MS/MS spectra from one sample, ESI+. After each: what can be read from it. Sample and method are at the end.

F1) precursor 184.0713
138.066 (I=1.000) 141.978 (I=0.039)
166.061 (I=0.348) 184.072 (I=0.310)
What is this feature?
Likely formula C7H9N3O3 ([M+H]+, ion C7H10N3O3+). (p = 0.98). Eluted at 3.8 min.
Fragment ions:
138.066: C6H8N3O+ (CH2O2 lost)
166.061: C7H8N3O2+ (H2O lost)
184.072: C7H10N3O3+ (precursor)

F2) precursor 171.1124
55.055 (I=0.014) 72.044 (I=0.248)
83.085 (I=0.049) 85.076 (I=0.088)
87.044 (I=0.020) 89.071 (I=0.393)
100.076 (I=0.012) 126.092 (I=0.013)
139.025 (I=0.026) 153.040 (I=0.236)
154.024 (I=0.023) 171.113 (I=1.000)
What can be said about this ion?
The ion is C8H15N2O2+. (p = 0.99). Eluted at 3.8 min.
Fragment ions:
72.044: C3H6NO+ (C5H9NO lost)
83.085: C6H11+ (C2H4N2O2 lost)
85.076: C4H9N2+ (C4H6O2 lost)
87.044: C4H7O2+ (C4H8N2 lost)
89.071: C3H9N2O+ (C5H6O lost)
171.113: C8H15N2O2+ (precursor)

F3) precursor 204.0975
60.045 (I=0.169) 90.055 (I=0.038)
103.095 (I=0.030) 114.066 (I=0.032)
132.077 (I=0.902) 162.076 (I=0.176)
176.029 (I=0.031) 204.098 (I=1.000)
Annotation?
Likely formula C7H13N3O4 ([M+H]+, ion C7H14N3O4+). Likely class: Carboxylic acids and derivatives. (p = 0.94). Eluted at 4.0 min.
Fragment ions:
60.045: C2H6NO+
90.055: C3H8NO2+
132.077: C4H10N3O2+ (C3H4O2 lost)
162.076: C6H12NO4+ (CH2N2 lost)
204.098: C7H14N3O4+ (precursor)
Chance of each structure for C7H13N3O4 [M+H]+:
2-[2-[carbamimidoyl(methyl)amino]acetyl]oxypropanoic acid, CC(OC(=O)CN(C)C(=N)N)C(=O)O: 45%
[2-[carbamimidoyl(methyl)amino]acetyl] 2-hydroxypropanoate, CC(O)C(=O)OC(=O)CN(C)C(=N)N: 4%
other: 51%

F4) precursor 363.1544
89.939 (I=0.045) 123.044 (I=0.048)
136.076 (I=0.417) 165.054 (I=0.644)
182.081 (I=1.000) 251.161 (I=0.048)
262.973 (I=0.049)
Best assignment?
The ion is C18H23N2O6+. Likely class: Carboxylic acids and derivatives. (p = 1.00). Eluted at 4.5 min.
Fragment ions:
123.044: C7H7O2+
136.076: C8H10NO+
165.054: C9H9O3+
182.081: C9H12NO3+

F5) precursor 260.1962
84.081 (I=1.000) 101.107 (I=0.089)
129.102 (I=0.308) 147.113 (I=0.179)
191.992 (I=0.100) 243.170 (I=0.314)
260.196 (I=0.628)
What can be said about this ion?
Putatively H-Lys-Leu-OH (C12H25N3O3, [M+H]+): CC(C)CC(NC(=O)C(N)CCCCN)C(=O)O Could also be Lysyl-Isoleucine (CCC(C)C(NC(=O)C(N)CCCCN)C(=O)O). (Organic acids and derivatives / Carboxylic acids and derivatives). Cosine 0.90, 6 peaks. Eluted at 4.6 min.
Fragment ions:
84.081: C5H10N+
101.107: C5H13N2+
129.102: C6H13N2O+
147.113: C6H15N2O2+
243.170: C12H23N2O3+ (NH3 lost)
260.196: C12H26N3O3+ (precursor)

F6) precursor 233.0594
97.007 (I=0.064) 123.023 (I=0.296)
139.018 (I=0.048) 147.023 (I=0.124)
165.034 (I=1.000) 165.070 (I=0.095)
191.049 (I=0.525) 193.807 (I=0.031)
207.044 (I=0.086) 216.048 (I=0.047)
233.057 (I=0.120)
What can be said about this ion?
Level 4: C16H9O2+. Eluted at 4.6 min.

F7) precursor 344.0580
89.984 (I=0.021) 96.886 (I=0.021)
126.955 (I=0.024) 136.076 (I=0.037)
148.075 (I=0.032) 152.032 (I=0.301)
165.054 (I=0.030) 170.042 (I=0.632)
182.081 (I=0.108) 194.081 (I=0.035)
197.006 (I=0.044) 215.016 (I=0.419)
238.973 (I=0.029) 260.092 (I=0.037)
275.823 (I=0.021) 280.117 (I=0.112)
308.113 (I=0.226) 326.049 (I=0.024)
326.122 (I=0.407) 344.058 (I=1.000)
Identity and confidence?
Likely formula C11H15NO10 ([M+Na]+, ion C11H15NNaO10+). Likely class: Carboxylic acids and derivatives. (p = 0.99). Eluted at 4.8 min.
Fragment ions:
136.076: C8H10NO+
148.075: C9H10NO+
152.032: C5H7NNaO3+
165.054: C9H9O3+
170.042: C5H9NNaO4+
182.081: C9H12NO3+
197.006: C6H6NaO6+
215.016: C6H8NaO7+
344.058: C11H15NNaO10+ (precursor)
Chance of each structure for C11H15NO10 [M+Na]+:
O=C(O)CCC(NC(=O)CC(O)(CC(=O)O)C(=O)O)C(=O)O: 11%
O=C(O)CCC(NC(=O)C(O)(CC(=O)O)CC(=O)O)C(=O)O: 10%
NC(CCC(=O)OC(CC(=O)O)(CC(=O)O)C(=O)O)C(=O)O: 8%
NC(CCC(=O)O)C(=O)OC(CC(=O)O)(CC(=O)O)C(=O)O: 8%
NC(CCC(=O)O)C(=O)OC(=O)CC(O)(CC(=O)O)C(=O)O: 6%
other: 57%

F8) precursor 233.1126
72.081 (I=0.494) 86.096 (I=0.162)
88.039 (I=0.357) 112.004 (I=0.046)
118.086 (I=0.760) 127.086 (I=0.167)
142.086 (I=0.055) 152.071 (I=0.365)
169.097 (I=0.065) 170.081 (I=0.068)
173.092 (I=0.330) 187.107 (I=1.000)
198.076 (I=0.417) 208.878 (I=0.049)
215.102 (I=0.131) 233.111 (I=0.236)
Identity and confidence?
Likely formula C9H16N2O5 ([M+H]+, ion C9H17N2O5+). Likely class: Carboxylic acids and derivatives. (p = 0.98). Eluted at 4.9 min.
Fragment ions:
72.081: C4H10N+
86.096: C5H12N+
88.039: C3H6NO2+
118.086: C5H12NO2+
127.086: C6H11N2O+
142.086: C7H12NO2+ (C2H5NO3 lost)
152.071: C8H10NO2+ (CH7NO3 lost)
169.097: C8H13N2O2+ (CH2O2 + H2O lost)
170.081: C8H12NO3+ (CH5NO2 lost)
173.092: C7H13N2O3+ (C2H4O2 lost)
187.107: C8H15N2O3+ (CH2O2 lost)
198.076: C9H12NO4+ (H2O + NH3 lost)
215.102: C9H15N2O4+ (H2O lost)
233.111: C9H17N2O5+ (precursor)
Chance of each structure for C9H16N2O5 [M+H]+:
Aspartyl-Valine, CC(C)C(NC(=O)C(N)CC(=O)O)C(=O)O: 18%
other: 82%

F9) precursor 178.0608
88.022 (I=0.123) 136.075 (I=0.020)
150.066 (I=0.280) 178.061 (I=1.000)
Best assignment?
Likely formula C8H7N3O2 ([M+H]+, ion C8H8N3O2+). (p = 0.90). Eluted at 5.0 min.
Fragment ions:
150.066: C7H8N3O+ (CO lost)
178.061: C8H8N3O2+ (precursor)
Chance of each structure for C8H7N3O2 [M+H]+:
Cc1nc2n[nH]cc2c(C=O)c1O: 28%
5-methyl-1,4-dihydropyrido[3,4-b]pyrazine-2,3-dione, Cc1nccc2[nH]c(=O)c(=O)[nH]c12: 4%
other: 68%

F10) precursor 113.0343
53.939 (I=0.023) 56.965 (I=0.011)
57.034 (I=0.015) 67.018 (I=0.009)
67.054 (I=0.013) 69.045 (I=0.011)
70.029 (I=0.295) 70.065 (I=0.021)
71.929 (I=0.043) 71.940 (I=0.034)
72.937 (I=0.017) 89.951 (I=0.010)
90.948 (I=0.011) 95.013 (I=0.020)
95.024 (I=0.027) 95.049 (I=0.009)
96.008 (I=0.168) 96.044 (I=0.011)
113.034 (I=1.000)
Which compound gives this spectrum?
Likely formula C4H4N2O2 ([M+H]+, ion C4H5N2O2+). (p = 0.98). Eluted at 5.2 min.
Fragment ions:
57.034: C3H5O+ (CN2O lost)
70.029: C3H4NO+ (HNCO lost)
95.024: C4H3N2O+ (H2O lost)
96.008: C4H2NO2+ (NH3 lost)
113.034: C4H5N2O2+ (precursor)
Chance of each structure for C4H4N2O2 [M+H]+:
Uracil, O=c1cc[nH]c(=O)[nH]1: 49%
other: 51%

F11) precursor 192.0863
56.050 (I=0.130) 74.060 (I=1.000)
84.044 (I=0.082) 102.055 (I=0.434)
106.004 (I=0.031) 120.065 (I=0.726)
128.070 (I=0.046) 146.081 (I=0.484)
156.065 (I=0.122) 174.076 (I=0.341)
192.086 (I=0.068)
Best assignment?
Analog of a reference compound (CC(=O)NC(C(=O)O)C(C)O); mass difference +30.0106, +CH2O. Ion C7H14NO5+, neutral C7H13NO5. The link is tentative. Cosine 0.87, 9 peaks. Eluted at 5.7 min.
Fragment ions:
56.050: C3H6N+
74.060: C3H8NO+
84.044: C4H6NO+
102.055: C4H8NO2+ (C3H6O3 lost)
120.065: C4H10NO3+ (C3H4O2 lost)
128.070: C6H10NO2+ (CH2O2 + H2O lost)
146.081: C6H12NO3+ (CH2O2 lost)
156.065: C7H10NO3+ (2 H2O lost)
174.076: C7H12NO4+ (H2O lost)
192.086: C7H14NO5+ (precursor)

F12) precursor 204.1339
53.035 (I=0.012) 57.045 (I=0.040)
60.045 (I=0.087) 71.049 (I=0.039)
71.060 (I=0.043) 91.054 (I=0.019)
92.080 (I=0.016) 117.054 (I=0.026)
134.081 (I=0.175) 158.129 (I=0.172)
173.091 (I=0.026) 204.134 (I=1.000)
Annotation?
Likely formula C8H17N3O3 ([M+H]+, ion C8H18N3O3+). (p = 0.95). Eluted at 5.9 min.
Fragment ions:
57.045: C2H5N2+
60.045: C2H6NO+
71.049: C4H7O+
71.060: C3H7N2+
91.054: C7H7+
117.054: C5H9O3+ (C3H9N3 lost)
134.081: C5H12NO3+ (C3H6N2 lost)
158.129: C7H16N3O+ (CH2O2 lost)
173.091: C7H13N2O3+ (CH5N lost)
204.134: C8H18N3O3+ (precursor)
Chance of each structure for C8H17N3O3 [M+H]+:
CN=C(NC)NCCCC(O)C(=O)O (in silico): 22%
other: 78%

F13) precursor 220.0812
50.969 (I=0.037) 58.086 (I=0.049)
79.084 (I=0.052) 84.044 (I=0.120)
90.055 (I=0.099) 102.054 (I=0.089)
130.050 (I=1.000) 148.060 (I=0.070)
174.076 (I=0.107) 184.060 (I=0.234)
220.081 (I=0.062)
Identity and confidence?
Likely formula C8H13NO6 ([M+H]+, ion C8H14NO6+). Likely class: Carboxylic acids and derivatives. (p = 0.99). Eluted at 5.9 min.
Fragment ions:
84.044: C4H6NO+
90.055: C3H8NO2+
102.054: C4H8NO2+
130.050: C5H8NO3+ (C3H6O3 lost)
148.060: C5H10NO4+ (C3H4O2 lost)
174.076: C7H12NO4+ (CH2O2 lost)
184.060: C8H10NO4+ (2 H2O lost)
220.081: C8H14NO6+ (precursor)
Chance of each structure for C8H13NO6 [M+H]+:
N-lactoylglutamic acid, CC(O)C(=O)NC(CCC(=O)O)C(=O)O: 49%
other: 51%

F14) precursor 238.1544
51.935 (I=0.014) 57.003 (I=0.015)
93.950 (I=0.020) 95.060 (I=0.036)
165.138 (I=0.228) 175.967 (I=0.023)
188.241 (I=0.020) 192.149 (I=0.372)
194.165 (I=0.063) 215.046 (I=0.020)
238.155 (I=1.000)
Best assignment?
Likely formula C12H19N3O2 ([M+H]+, ion C12H20N3O2+). Likely class: Carboxylic acids and derivatives. (p = 0.99). Eluted at 6.0 min.
Fragment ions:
95.060: C5H7N2+
165.138: C10H17N2+ (C2H3NO2 lost)
192.149: C11H18N3+ (CH2O2 lost)
194.165: C11H20N3+ (CO2 lost)
238.155: C12H20N3O2+ (precursor)

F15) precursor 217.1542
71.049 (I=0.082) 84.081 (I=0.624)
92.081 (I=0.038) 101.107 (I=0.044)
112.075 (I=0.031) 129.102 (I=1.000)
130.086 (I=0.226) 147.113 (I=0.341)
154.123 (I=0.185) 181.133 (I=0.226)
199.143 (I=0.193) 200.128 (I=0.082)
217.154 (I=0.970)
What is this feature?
Putatively Lys-C4:0 (C10H20N2O3, [M+H]+): CCCC(=O)NC(CCCCN)C(=O)O The spectrum does not separate it from C4:0 N-Acyl Lysine (CCCC(=O)NCCCCC(N)C(=O)O). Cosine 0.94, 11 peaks. Eluted at 6.5 min.
Fragment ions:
71.049: C4H7O+
84.081: C5H10N+
101.107: C5H13N2+
112.075: C6H10NO+
129.102: C6H13N2O+ (C4H8O2 lost)
130.086: C6H12NO2+ (C4H9NO lost)
147.113: C6H15N2O2+ (C4H6O lost)
154.123: C9H16NO+ (CH5NO2 lost)
181.133: C10H17N2O+ (2 H2O lost)
199.143: C10H19N2O2+ (H2O lost)
200.128: C10H18NO3+ (NH3 lost)
217.154: C10H21N2O3+ (precursor)

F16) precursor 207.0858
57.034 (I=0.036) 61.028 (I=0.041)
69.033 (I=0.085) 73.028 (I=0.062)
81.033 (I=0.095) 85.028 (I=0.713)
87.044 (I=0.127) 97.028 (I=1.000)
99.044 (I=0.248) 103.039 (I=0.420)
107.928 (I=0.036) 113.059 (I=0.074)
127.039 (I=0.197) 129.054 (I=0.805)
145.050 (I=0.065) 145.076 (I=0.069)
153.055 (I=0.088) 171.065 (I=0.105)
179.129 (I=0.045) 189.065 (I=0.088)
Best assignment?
The ion is C8H15O6+. (p = 0.99). Eluted at 6.5 min.
Fragment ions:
61.028: C2H5O2+
69.033: C4H5O+
73.028: C3H5O2+
81.033: C5H5O+
85.028: C4H5O2+
87.044: C4H7O2+
97.028: C5H5O2+
99.044: C5H7O2+
103.039: C4H7O3+
113.059: C6H9O2+ (C2H6O4 lost)
127.039: C6H7O3+ (C2H8O3 lost)
129.054: C6H9O3+ (C2H6O3 lost)
145.050: C6H9O4+ (C2H6O2 lost)
153.055: C8H9O3+ (3 H2O lost)
171.065: C8H11O4+ (2 H2O lost)

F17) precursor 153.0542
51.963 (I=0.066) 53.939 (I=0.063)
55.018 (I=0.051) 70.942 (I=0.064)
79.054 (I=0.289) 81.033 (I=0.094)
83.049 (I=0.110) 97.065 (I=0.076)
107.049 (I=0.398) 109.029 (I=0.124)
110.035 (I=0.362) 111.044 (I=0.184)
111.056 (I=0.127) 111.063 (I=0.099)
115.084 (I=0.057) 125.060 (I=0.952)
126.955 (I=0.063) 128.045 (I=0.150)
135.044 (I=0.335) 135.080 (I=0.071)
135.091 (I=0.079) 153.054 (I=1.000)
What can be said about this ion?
The ion is C8H9O3+. (p = 0.99). Eluted at 6.5 min.
Fragment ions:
55.018: C3H3O+ (C5H6O2 lost)
79.054: C6H7+ (C2H2O3 lost)
81.033: C5H5O+ (C3H4O2 lost)
83.049: C5H7O+ (C3H2O2 lost)
97.065: C6H9O+ (C2O2 lost)
107.049: C7H7O+ (CH2O2 lost)
109.029: C6H5O2+ (C2H4O lost)
111.044: C6H7O2+ (C2H2O lost)
125.060: C7H9O2+ (CO lost)
135.044: C8H7O2+ (H2O lost)
153.054: C8H9O3+ (precursor)

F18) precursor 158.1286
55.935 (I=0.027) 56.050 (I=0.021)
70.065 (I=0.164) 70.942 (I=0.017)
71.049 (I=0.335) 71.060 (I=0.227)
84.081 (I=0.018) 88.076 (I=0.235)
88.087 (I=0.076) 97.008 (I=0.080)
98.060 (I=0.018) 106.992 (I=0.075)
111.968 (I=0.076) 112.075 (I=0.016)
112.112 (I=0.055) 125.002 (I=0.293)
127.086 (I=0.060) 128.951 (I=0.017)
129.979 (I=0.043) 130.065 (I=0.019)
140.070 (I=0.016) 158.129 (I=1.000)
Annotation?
The ion is C7H16N3O+. Possibly formed in the source. (p = 0.90). Eluted at 6.5 min.
Fragment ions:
56.050: C3H6N+
70.065: C4H8N+ (C3H8N2O lost)
71.049: C4H7O+ (C3H9N3 lost)
71.060: C3H7N2+ (C4H9NO lost)
84.081: C5H10N+ (C2H6N2O lost)
88.076: C4H10NO+ (C3H6N2 lost)
88.087: C3H10N3+ (C4H6O lost)
98.060: C5H8NO+ (C2H8N2 lost)
112.075: C6H10NO+ (CH6N2 lost)
127.086: C6H11N2O+ (CH5N lost)
158.129: C7H16N3O+ (precursor)

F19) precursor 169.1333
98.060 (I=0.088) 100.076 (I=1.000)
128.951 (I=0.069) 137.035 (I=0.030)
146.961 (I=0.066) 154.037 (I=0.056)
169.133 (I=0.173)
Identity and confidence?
The ion is C9H17N2O+. (p = 0.99). Eluted at 6.6 min.
Fragment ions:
98.060: C5H8NO+ (C4H9N lost)
100.076: C5H10NO+ (C4H7N lost)
169.133: C9H17N2O+ (precursor)

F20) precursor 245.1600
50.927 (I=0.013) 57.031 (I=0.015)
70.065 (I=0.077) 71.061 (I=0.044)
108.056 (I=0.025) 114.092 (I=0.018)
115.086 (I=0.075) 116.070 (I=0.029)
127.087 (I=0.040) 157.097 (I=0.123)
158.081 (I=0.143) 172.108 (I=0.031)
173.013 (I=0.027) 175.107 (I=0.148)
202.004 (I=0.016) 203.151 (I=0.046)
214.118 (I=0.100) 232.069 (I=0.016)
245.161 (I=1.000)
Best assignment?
Likely formula C10H20N4O3 ([M+H]+, ion C10H21N4O3+). Likely class: Carboxylic acids and derivatives. (p = 0.98). Eluted at 6.6 min.
Fragment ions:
70.065: C4H8N+
71.061: C3H7N2+
108.056: C5H6N3+
114.092: C6H12NO+
115.086: C5H11N2O+
116.070: C5H10NO2+
127.087: C6H11N2O+
157.097: C7H13N2O2+ (C3H8N2O lost)
158.081: C7H12NO3+ (C3H9N3 lost)
172.108: C7H14N3O2+ (C3H7NO lost)
175.107: C7H15N2O3+ (C3H6N2 lost)
203.151: C8H19N4O2+ (C2H2O lost)
214.118: C9H16N3O3+ (CH5N lost)
245.161: C10H21N4O3+ (precursor)
Chance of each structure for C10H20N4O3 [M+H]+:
CN=C(NC)NCCCC(NC(C)=O)C(=O)O (in silico): 23%
other: 77%

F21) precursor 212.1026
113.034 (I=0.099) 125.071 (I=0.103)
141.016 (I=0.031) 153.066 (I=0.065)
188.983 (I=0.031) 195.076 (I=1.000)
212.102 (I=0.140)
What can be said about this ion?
Likely formula C9H13N3O3 ([M+H]+, ion C9H14N3O3+). Likely class: Carboxylic acids and derivatives. (p = 0.91). Eluted at 6.6 min.
Fragment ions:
113.034: C4H5N2O2+ (C5H9NO lost)
125.071: C6H9N2O+ (C3H5NO2 lost)
153.066: C7H9N2O2+ (C2H5NO lost)
195.076: C9H11N2O3+ (NH3 lost)
212.102: C9H14N3O3+ (precursor)
Chance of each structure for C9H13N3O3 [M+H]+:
NC(=O)CC1NC(=O)C2CCCN2C1=O (in silico): 21%
other: 79%

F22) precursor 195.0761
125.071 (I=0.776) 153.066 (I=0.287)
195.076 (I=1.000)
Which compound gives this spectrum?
The ion is C9H11N2O3+. (p = 1.00). Eluted at 6.6 min.
Fragment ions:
125.071: C6H9N2O+ (C3H2O2 lost)
153.066: C7H9N2O2+ (C2H2O lost)
195.076: C9H11N2O3+ (precursor)

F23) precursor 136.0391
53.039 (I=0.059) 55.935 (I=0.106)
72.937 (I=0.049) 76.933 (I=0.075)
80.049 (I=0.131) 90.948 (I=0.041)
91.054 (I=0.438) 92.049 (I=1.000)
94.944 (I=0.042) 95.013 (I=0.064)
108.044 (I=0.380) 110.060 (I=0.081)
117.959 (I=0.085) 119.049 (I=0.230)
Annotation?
The ion is C7H6NO2+. (p = 0.99). Eluted at 6.7 min.
Fragment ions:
53.039: C4H5+ (C3HNO2 lost)
80.049: C5H6N+ (C2O2 lost)
92.049: C6H6N+ (CO2 lost)
95.013: C5H3O2+ (C2H3N lost)
108.044: C6H6NO+ (CO lost)
Chance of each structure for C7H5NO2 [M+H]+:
1H-pyrano[3,2-b]pyrrol-5-one, O=c1ccc2[nH]ccc2o1: 12%
2H-pyrano[3,4-c]pyrrol-4-one, O=c1occc2c[nH]cc12: 7%
O=c1ccc2c[nH]cc2o1 (in silico): 6%
1H-pyrano[4,3-b]pyrrol-4-one, O=c1occc2[nH]ccc12: 5%
other: 70%

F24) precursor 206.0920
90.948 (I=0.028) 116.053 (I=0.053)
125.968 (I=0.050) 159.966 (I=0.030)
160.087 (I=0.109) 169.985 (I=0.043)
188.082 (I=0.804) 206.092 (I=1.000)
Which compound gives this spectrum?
Likely formula C10H11N3O2 ([M+H]+, ion C10H12N3O2+). (p = 0.96). Eluted at 6.7 min.
Fragment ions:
160.087: C9H10N3+ (CH2O2 lost)
188.082: C10H10N3O+ (H2O lost)
206.092: C10H12N3O2+ (precursor)
Chance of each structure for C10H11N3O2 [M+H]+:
4-(1H-imidazo[4,5-b]pyridin-2-yl)butanoic acid, O=C(O)CCCc1nc2ncccc2[nH]1: 46%
other: 54%

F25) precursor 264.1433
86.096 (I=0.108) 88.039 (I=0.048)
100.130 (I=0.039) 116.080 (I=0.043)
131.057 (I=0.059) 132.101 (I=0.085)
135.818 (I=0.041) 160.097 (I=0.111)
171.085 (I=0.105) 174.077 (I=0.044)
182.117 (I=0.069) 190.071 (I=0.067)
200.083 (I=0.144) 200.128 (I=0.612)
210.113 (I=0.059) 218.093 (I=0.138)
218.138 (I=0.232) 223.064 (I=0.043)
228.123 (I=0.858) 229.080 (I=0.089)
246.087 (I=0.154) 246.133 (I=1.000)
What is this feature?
Likely formula C11H21NO6 ([M+H]+, ion C11H22NO6+). Likely class: Carboxylic acids and derivatives. (p = 0.94). Eluted at 6.7 min.
Fragment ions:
86.096: C5H12N+
88.039: C3H6NO2+
132.101: C6H14NO2+
160.097: C7H14NO3+
174.077: C7H12NO4+ (C4H10O2 lost)
182.117: C10H16NO2+ (CH6O4 lost)
190.071: C7H12NO5+ (C4H10O lost)
200.128: C10H18NO3+ (CH2O2 + H2O lost)
210.113: C11H16NO3+ (3 H2O lost)
218.138: C10H20NO4+ (CH2O2 lost)
228.123: C11H18NO4+ (2 H2O lost)
246.133: C11H20NO5+ (H2O lost)
Chance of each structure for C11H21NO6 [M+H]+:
CC(C)CC(NCC(=O)C(O)C(O)CO)C(=O)O: 19%
CC(C)CC(NCC1(O)OCC(O)C1O)C(=O)O (in silico): 11%
CCC(C)C(NCC(=O)C(O)C(O)CO)C(=O)O: 4%
other: 66%

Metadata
Organism: Homo sapiens
Method: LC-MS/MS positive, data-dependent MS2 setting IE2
Material: cord serum
Title: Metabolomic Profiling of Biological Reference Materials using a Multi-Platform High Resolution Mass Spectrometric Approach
Tags: Metabolomics, Biofluid
